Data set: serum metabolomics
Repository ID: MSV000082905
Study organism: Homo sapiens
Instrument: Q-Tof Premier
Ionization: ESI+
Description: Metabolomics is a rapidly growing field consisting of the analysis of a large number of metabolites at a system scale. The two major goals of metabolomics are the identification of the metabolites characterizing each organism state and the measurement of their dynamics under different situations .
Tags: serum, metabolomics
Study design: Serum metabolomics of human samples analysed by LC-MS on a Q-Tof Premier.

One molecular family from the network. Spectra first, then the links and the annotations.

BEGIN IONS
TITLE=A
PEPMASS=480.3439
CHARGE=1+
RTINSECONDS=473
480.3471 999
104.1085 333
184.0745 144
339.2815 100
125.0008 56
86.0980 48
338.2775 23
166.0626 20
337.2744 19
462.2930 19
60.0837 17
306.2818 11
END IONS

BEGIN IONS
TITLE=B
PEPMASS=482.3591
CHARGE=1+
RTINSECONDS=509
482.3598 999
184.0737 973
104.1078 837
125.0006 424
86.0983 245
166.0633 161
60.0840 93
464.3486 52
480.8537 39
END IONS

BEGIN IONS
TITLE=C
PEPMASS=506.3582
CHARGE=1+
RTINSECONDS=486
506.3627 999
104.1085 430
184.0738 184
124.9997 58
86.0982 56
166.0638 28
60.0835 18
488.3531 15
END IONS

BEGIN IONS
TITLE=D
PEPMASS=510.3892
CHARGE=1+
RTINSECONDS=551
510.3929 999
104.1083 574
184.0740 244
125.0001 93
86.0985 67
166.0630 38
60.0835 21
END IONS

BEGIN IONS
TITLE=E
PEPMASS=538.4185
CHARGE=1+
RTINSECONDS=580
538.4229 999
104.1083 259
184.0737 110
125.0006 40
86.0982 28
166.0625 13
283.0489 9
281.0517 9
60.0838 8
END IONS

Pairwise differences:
C to D: +4.0309, +H4
C to E: +32.0602, +C2H8
B to C: +23.9991, +C2
A to C: +26.0143, +C2H2

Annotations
C: [M+H]+ of LPC O-18:2, C26H52NO6P.
D: LPC O-18:0, C26H56NO6P, [M+H]+ (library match). The spectrum gives chain length, not branching or attachment site.
E: C28H60NO6P, [M+H]+: LPC O-20:0 or an isomer (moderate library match). Compound class: ether lysophosphatidylcholine.
B: Lipid LPC O-16:0 (C24H52NO6P, [M+H]+), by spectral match. Branching and the place of the chain on the backbone are not determined. Belongs to ether lysophosphatidylcholine.
A: Ion formula C24H51NO6P+; adduct and structure open.
